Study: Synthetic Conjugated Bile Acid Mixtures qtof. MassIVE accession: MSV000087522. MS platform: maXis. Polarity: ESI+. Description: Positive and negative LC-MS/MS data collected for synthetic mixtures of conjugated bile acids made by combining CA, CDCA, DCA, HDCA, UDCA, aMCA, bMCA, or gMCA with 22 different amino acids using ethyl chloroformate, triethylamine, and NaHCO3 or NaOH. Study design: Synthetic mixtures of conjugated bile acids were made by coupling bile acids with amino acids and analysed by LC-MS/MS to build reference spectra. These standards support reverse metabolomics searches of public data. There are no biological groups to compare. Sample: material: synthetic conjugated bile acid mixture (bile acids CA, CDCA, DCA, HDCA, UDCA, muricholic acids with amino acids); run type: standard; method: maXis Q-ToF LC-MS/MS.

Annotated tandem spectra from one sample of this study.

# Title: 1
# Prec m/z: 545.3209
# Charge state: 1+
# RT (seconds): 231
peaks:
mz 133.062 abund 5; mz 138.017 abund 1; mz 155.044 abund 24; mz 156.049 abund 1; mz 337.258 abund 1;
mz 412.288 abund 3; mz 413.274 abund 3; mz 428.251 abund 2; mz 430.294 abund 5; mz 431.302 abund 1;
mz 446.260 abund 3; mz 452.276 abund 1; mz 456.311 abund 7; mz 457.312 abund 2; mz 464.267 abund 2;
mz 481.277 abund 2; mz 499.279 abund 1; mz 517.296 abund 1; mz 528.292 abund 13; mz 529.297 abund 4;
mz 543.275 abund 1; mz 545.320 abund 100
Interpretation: Likely formula C28H46N2O7 ([M+Na]+, ion C28H46N2NaO7+). Class: Steroids and steroid derivatives.
Peak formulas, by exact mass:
  545.320: C28H46N2NaO7+ precursor
  528.292: C28H43NNaO7+
  517.296: C26H42N2NaO7+
  499.279: C26H40N2NaO6+
  446.260: C25H36NO6+
  430.294: C24H41NNaO4+
  413.274: C26H37O4+
  155.044: C4H8N2NaO3+
  138.017: C4H5NNaO3+
  133.062: C4H9N2O3+

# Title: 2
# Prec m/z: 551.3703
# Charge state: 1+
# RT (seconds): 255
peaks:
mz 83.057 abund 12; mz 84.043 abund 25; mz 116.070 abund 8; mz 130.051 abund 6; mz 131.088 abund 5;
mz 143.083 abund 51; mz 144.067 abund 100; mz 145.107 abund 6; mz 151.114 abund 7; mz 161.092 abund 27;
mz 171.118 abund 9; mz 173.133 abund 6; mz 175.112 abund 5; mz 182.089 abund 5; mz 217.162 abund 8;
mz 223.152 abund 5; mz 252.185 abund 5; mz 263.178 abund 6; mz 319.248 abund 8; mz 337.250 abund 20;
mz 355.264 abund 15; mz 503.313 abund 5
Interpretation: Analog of Gln-aMCA (CC(CCC(=O)NC(CCC(N)=O)C(=O)O)C1CCC2C3C(O)C(O)C4CC(O)CCC4(C)C3CCC12C); mass difference +14.0157, +CH2. Ion C30H51N2O7+, neutral C30H50N2O7. The scaffold is a hypothesis.
Peak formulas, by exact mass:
  337.250: C19H33N2O3+
  319.248: C17H35O5+
  223.152: C17H19+
  175.112: C12H15O+
  173.133: C13H17+
  171.118: C13H15+
  161.092: C6H13N2O3+
  144.067: C6H10NO3+
  143.083: C6H11N2O2+
  130.051: C5H8NO3+

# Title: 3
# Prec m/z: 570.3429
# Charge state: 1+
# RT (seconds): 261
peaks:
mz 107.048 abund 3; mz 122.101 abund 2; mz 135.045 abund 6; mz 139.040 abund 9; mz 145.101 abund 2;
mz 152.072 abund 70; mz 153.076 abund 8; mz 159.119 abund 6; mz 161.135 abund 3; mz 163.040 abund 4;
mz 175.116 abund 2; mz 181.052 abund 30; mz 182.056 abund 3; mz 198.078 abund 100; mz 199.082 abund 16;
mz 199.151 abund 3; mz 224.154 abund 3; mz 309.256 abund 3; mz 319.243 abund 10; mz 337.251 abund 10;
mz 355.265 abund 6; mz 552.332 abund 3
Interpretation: Composition C33H48NO7+; not identified further. Class: Steroids and steroid derivatives.
Peak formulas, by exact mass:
  355.265: C24H35O2+
  319.243: C24H31+
  198.078: C9H12NO4+
  181.052: C9H9O4+
  163.040: C9H7O3+
  159.119: C12H15+
  152.072: C8H10NO2+
  139.040: C7H7O3+
  135.045: C8H7O2+

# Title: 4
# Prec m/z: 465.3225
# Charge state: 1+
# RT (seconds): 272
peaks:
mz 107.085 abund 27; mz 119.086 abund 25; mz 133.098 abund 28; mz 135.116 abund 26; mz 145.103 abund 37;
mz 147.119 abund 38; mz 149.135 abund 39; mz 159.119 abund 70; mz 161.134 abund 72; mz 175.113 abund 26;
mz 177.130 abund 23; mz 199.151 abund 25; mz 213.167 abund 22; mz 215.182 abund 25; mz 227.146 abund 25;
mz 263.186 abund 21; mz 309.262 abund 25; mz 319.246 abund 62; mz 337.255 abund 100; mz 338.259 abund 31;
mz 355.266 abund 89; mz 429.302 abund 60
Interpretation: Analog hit: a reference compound | CC(CCC(=O)OCCCO)C1CCC2C3C(=O)CC4CC(O)CCC4(C)C3CCC12C | [M+H]+ | delta +15.9949 | +O. So [M+H]+ of C27H44O6. The link is tentative.
Peak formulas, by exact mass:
  429.302: C27H41O4+
  355.266: C24H35O2+
  337.255: C24H33O+
  319.246: C24H31+
  263.186: C13H27O5+
  227.146: C16H19O+
  199.151: C15H19+
  175.113: C12H15O+
  161.134: C12H17+
  159.119: C12H15+
  147.119: C11H15+
  145.103: C11H13+
  119.086: C9H11+

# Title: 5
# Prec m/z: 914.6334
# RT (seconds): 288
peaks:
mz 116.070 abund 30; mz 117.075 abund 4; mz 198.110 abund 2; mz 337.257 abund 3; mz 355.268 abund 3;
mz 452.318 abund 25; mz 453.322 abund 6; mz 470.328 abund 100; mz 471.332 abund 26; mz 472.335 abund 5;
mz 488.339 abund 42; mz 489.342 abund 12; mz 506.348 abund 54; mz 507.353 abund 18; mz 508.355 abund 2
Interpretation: No annotation.

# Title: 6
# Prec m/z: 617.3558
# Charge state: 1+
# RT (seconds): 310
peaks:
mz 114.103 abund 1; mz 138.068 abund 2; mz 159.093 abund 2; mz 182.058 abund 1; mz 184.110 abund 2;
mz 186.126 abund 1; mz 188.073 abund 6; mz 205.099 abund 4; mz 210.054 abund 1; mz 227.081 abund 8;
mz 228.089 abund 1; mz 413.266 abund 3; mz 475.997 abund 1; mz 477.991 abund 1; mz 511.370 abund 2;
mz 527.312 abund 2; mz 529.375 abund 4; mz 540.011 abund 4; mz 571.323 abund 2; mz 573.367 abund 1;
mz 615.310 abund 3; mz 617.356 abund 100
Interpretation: Likely formula C35H50N2O6 ([M+Na]+, ion C35H50N2NaO6+).
Possible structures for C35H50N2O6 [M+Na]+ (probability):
  CC(CCC(=O)O)C1CCC2C3C(O)CC4CC(NC(Cc5c[nH]c6ccccc56)C(=O)O)CCC4(C)C3CC(O)C12C: 9%
  Trp-bMCA, CC(CCC(=O)NC(Cc1c[nH]c2ccccc12)C(=O)O)C1CCC2C3C(O)C(O)C4CC(O)CCC4(C)C3CCC12C (in silico): 4%
  not listed: 87%
Peak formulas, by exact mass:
  617.356: C35H50N2NaO6+ precursor
  573.367: C34H50N2NaO4+
  571.323: C33H44N2NaO5+
  511.370: C33H48N2NaO+
  228.089: C10H14NO5+
  210.054: C11H9NNaO2+
  188.073: C11H10NO2+
  186.126: C11H17NNa+
  184.110: C11H15NNa+
  182.058: C10H9NNaO+
  159.093: C10H11N2+
